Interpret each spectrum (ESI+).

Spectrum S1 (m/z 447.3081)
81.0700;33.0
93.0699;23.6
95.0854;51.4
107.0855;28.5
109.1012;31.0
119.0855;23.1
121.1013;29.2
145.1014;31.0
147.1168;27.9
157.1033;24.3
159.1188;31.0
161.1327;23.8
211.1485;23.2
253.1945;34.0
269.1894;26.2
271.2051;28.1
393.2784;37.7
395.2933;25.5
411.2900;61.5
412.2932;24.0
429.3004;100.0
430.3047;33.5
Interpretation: Level 3: related to the [M+H-2H2O]+ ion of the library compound, CC(CCCC(C)C1CCC2C3C(O)CC4CC(O)C(O)CC4(C)C3CC(O)C12C)C(=O)O, with +O (+15.9949 Da). That gives C27H43O5+. The link is tentative. Observed at 229 s.
Assigned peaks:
429.3004 C27H41O4+
411.2900 C27H39O3+
393.2784 C27H37O2+
271.2051 C19H27O+
269.1894 C19H25O+
253.1945 C19H25+
211.1485 C16H19+
161.1327 C12H17+
147.1168 C11H15+
145.1014 C11H13+
121.1013 C9H13+
119.0855 C9H11+
109.1012 C8H13+
107.0855 C8H11+
95.0854 C7H11+

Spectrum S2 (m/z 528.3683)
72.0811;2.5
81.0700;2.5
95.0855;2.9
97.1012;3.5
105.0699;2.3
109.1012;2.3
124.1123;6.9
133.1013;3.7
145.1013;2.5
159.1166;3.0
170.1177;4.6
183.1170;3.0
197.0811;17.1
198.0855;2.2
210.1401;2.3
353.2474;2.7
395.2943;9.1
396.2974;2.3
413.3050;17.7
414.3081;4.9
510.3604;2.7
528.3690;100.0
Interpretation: Level 4: C32H50NO5+. Observed at 264 s.
Assigned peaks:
528.3690 C32H50NO5+ (precursor)
510.3604 C32H48NO4+
413.3050 C27H41O3+
395.2943 C27H39O2+
353.2474 C24H33O2+
210.1401 C16H18+•
197.0811 C10H13O4+
183.1170 C14H15+
170.1177 C9H16NO2+
159.1166 C12H15+
145.1013 C11H13+
133.1013 C10H13+
124.1123 C8H14N+
109.1012 C8H13+
105.0699 C8H9+
97.1012 C7H13+
95.0855 C7H11+
81.0700 C6H9+
72.0811 C4H10N+

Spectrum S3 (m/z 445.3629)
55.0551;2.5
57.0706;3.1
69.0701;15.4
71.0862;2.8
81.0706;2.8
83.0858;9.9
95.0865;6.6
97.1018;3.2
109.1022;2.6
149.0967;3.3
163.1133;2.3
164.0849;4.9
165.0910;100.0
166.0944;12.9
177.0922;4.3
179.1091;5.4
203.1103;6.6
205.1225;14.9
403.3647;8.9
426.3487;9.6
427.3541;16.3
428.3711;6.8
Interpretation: Ion C24H49N2O5+; neutral C24H48N2O5, RDBE 2; structure open. Observed at 353 s.
Assigned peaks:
427.3541 C24H47N2O4+
205.1225 C13H17O2+
177.0922 C11H13O2+
165.0910 C10H13O2+
95.0865 C7H11+
83.0858 C6H11+
69.0701 C5H9+

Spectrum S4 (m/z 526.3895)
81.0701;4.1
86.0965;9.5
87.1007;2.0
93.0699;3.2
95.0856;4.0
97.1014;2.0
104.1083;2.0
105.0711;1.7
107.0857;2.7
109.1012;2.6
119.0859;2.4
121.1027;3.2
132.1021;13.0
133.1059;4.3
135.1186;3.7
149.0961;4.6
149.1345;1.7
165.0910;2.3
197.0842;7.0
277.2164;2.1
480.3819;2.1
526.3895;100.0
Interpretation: Formula only (level 4): ion C33H52NO4+; adduct uncertain. Observed at 300 s.
Assigned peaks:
526.3895 C33H52NO4+ (precursor)
480.3819 C32H50NO2+
277.2164 C18H29O2+
197.0842 C13H11NO+•
165.0910 C10H13O2+
149.0961 C10H13O+
132.1021 C6H14NO2+
119.0859 C9H11+
109.1012 C8H13+
107.0857 C8H11+
97.1014 C7H13+
95.0856 C7H11+
93.0699 C7H9+
86.0965 C5H12N+
81.0701 C6H9+

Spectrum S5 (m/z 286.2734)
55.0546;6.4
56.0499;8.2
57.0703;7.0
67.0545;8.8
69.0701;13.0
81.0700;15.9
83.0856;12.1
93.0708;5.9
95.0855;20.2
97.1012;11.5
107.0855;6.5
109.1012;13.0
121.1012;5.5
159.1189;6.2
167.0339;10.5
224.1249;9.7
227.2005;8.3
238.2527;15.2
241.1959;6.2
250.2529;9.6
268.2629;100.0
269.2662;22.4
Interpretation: Tentative: SPB 17:1;O2 (C17H35NO2, [M+H]+). Compound class: sphingoid base. Observed at 291 s.
Assigned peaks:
268.2629 C17H34NO+
250.2529 C17H32N+
238.2527 C16H32N+
121.1012 C9H13+
109.1012 C8H13+
107.0855 C8H11+
97.1012 C7H13+
95.0855 C7H11+
93.0708 C7H9+
83.0856 C6H11+
81.0700 C6H9+
69.0701 C5H9+
67.0545 C5H7+
57.0703 C4H9+
56.0499 C3H6N+
55.0546 C4H7+

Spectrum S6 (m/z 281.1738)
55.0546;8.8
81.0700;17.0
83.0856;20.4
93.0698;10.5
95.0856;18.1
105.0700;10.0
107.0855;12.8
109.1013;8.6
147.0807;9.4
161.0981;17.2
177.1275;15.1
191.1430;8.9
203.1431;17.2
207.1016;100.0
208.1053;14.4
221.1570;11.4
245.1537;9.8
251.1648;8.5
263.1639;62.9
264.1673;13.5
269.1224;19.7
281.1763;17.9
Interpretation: C16H25O4+; most likely C16H24O4 as [M+H]+. No structure assigned. Confidence 0.82. Observed at 214 s.
Assigned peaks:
281.1763 C16H25O4+ (precursor)
263.1639 C16H23O3+
251.1648 C15H23O3+
245.1537 C16H21O2+
207.1016 C12H15O3+
203.1431 C14H19O+
191.1430 C13H19O+
177.1275 C12H17O+
147.0807 C10H11O+
109.1013 C8H13+
107.0855 C8H11+
105.0700 C8H9+
95.0856 C7H11+
93.0698 C7H9+
83.0856 C6H11+
81.0700 C6H9+
55.0546 C4H7+

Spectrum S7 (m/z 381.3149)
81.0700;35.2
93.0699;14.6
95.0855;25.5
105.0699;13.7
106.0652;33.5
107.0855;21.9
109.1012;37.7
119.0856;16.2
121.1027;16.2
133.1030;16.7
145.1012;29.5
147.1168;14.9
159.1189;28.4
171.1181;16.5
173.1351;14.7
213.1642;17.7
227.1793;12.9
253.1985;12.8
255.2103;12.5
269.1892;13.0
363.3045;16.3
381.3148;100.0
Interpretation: Composition C27H41O+; not identified further. Class: Steroids and steroid derivatives. Confidence 0.96. Observed at 234 s.
Ranked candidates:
24-keto-25dehydrocholesterol, C=C(C)C(=O)CCC(C)C1CCC2C3CC=C4CC(O)CCC4(C)C3CCC12C as [M+H-H2O]+ (5%)
epoxy-7alpha-hydroxycholesterol, CC(CCC1OC1(C)C)C1CCC2C3C(O)C=C4CC(O)CCC4(C)C3CCC12C as [M+H-2H2O]+ (5%)
CC(CCCC(C)C1CCC2C3=CCC4CC(=O)CCC4(C)C3CCC21C)C(O)O as [M+H-2H2O]+ (5%)
C=C(C)CC=CC(C)C1CCC2C3=CC=C4CC(O)CCC4(C)C3CCC21C as [M+H]+ (4%)
CC(C=CC1CC1C)C1CCC2C3=CC=C4CC(O)CCC4(C)C3CCC21C as [M+H]+ (4%)
other (77%)
Assigned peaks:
381.3148 C27H41O+ (precursor)
363.3045 C27H39+
269.1892 C19H25O+
255.2103 C19H27+
227.1793 C17H23+
213.1642 C16H21+
147.1168 C11H15+
145.1012 C11H13+
119.0856 C9H11+
109.1012 C8H13+
107.0855 C8H11+
105.0699 C8H9+
95.0855 C7H11+
93.0699 C7H9+
81.0700 C6H9+

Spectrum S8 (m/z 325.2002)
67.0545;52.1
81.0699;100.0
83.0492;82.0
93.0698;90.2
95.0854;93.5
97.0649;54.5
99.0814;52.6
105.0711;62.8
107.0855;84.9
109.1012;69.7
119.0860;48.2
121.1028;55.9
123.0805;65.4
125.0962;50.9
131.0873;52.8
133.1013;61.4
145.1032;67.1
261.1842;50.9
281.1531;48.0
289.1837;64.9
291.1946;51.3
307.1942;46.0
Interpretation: Composition C18H29O5+; not identified further. Confidence 1.00. Observed at 209 s.
Assigned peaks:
261.1842 C17H25O2+
133.1013 C10H13+
125.0962 C8H13O+
123.0805 C8H11O+
119.0860 C9H11+
109.1012 C8H13+
107.0855 C8H11+
99.0814 C6H11O+
97.0649 C6H9O+
95.0854 C7H11+
93.0698 C7H9+
83.0492 C5H7O+
81.0699 C6H9+
67.0545 C5H7+

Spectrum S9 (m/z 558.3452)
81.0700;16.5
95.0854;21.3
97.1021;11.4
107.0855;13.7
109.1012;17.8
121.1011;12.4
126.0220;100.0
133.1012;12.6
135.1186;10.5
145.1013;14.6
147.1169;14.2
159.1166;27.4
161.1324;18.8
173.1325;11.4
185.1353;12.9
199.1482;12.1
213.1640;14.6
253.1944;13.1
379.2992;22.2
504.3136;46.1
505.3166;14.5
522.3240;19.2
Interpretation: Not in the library, but it fragments like (((3a,7a,22S)-3,7,22-trihydroxy-24-oxocholan-24-yl)amino)ethanesulfonic acid (CC(CC(O)C(=O)NCCS(=O)(=O)O)C1CCC2C3C(O)CC4CC(O)CCC4(C)C3CCC12C) offset by +42.0470 = +C3H6. That gives C29H51NO7S ([M+H]+). Treat the relationship as a lead only. Observed at 235 s.
Assigned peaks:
379.2992 C27H39O+
253.1944 C19H25+
213.1640 C16H21+
199.1482 C15H19+
185.1353 C11H21S+
173.1325 C13H17+
161.1324 C12H17+
159.1166 C12H15+
147.1169 C11H15+
145.1013 C11H13+
133.1012 C10H13+
126.0220 C2H8NO3S+
121.1011 C9H13+
109.1012 C8H13+
107.0855 C8H11+
97.1021 C7H13+
95.0854 C7H11+
81.0700 C6H9+

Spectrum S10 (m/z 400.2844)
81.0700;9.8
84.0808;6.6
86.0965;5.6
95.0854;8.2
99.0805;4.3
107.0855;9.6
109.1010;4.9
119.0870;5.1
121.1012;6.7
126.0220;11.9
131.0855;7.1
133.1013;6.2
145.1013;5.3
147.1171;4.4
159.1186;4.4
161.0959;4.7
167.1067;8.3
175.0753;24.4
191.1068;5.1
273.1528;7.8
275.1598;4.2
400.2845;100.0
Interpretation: Composition C25H38NO3+; not identified further. Confidence 0.97. Observed at 208 s.
Assigned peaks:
400.2845 C25H38NO3+ (precursor)
191.1068 C12H15O2+
175.0753 C11H11O2+
167.1067 C10H15O2+
161.0959 C11H13O+
147.1171 C11H15+
145.1013 C11H13+
133.1013 C10H13+
131.0855 C10H11+
121.1012 C9H13+
109.1010 C8H13+
107.0855 C8H11+
99.0805 C6H11O+
95.0854 C7H11+
86.0965 C5H12N+
84.0808 C5H10N+
81.0700 C6H9+

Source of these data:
Source: Mus musculus
Mass spectrometer: Q-Exactive
Preparation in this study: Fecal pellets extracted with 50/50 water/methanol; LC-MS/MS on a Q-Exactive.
Material: feces
Genotype: LDLR knockout
Time: collection 6
Setting: In chamber
Cage: 9
Treatment: intermittent hypoxia (IHH)
Extract: 50/50 water/methanol
Dose: 4 weeks
Medium: high-fat diet
Latitude and longitude as deposited: 32.84 N, 117.26 W
Title: Mouse Fecal Metabolites
